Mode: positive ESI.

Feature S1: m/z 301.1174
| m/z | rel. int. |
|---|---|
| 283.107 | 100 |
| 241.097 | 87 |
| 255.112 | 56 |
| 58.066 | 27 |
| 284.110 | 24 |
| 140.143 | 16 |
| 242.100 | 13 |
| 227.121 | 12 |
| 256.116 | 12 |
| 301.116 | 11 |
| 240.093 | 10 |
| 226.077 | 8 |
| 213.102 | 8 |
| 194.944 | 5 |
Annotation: Likely formula C16H16N2O4 ([M+H]+, ion C16H17N2O4+). Estimated probability 0.95. Observed at 3.0 min.
Annotated peaks: 301.116 precursor | 283.107 C16H15N2O3+ loss of H2O | 255.112 C15H15N2O2+ loss of CH2O2 | 241.097 C14H13N2O2+ loss of C2H4O2 | 213.102 C13H13N2O+ loss of C3H4O3 | 58.066 C3H8N+

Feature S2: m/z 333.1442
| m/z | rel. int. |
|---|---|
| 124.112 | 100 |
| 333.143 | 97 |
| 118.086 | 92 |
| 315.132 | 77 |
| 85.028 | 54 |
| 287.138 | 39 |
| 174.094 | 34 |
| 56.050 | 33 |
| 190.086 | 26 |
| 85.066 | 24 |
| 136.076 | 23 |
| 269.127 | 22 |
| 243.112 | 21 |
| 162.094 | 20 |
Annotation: Formula only (level 4): C17H20N2O5, [M+H]+. Observed at 3.2 min.
Annotated peaks: 333.143 precursor | 315.132 C17H19N2O4+ loss of H2O | 287.138 C16H19N2O3+ loss of CH2O2 | 269.127 C16H17N2O2+ loss of CH2O2 + H2O | 243.112 C14H15N2O2+ loss of C3H6O3 | 190.086 C11H12NO2+ | 136.076 C8H10NO+ | 124.112 C8H14N+ | 118.086 C5H12NO2+ | 85.066 C5H9O+ | 85.028 C4H5O2+ | 56.050 C3H6N+

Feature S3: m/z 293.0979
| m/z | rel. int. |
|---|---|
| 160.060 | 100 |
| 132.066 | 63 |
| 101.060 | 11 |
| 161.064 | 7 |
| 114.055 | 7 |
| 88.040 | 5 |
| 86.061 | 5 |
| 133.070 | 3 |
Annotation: Neutral formula C10H16N2O8 ([M+H]+); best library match EDTA, SMILES O=C(O)CN(CCN(CC(=O)O)CC(=O)O)CC(=O)O. Observed at 3.2 min.
Annotated peaks: 160.060 C6H10NO4+ | 132.066 C5H10NO3+ | 114.055 C5H8NO2+ | 88.040 C3H6NO2+ | 86.061 C4H8NO+

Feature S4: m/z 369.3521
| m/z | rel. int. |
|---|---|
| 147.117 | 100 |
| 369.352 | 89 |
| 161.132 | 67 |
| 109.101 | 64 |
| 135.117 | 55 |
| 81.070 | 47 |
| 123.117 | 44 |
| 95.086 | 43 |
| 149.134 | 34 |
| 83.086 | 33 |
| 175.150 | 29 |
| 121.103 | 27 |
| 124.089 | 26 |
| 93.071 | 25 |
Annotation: The ion is C27H45+. Likely class: Steroids and steroid derivatives. Estimated probability 1.00. Observed at 3.4 min.
Annotated peaks: 369.352 precursor | 161.132 C12H17+ | 147.117 C11H15+ | 135.117 C10H15+ | 123.117 C9H15+ | 109.101 C8H13+ | 95.086 C7H11+ | 93.071 C7H9+ | 83.086 C6H11+ | 81.070 C6H9+

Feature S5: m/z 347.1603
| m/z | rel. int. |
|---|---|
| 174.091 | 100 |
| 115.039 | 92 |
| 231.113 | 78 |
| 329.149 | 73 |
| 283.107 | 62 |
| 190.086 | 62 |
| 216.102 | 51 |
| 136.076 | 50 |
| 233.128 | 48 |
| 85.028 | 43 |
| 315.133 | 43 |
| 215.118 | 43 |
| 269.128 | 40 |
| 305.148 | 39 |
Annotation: Likely formula C18H22N2O5 ([M+H]+, ion C18H23N2O5+). Estimated probability 0.86. Observed at 3.5 min.
Annotated peaks: 329.149 C18H21N2O4+ loss of H2O | 315.133 C17H19N2O4+ loss of CH4O | 305.148 C16H21N2O4+ loss of C2H2O | 283.107 C16H15N2O3+ loss of C2H8O2 | 269.128 C16H17N2O2+ loss of C2H6O3 | 233.128 C13H17N2O2+ | 231.113 C13H15N2O2+ | 216.102 C13H14NO2+ | 215.118 C13H15N2O+ | 190.086 C11H12NO2+ | 174.091 C11H12NO+ | 136.076 C8H10NO+ | 115.039 C5H7O3+ | 85.028 C4H5O2+

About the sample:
Sample origin: Homo sapiens
Instrument: Q Exactive
Preparation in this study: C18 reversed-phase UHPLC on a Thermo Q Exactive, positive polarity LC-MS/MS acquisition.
Method: C18 RP-UHPLC, positive mode, Q Exactive
Material: blood plasma
Project: ONR HumanStudy
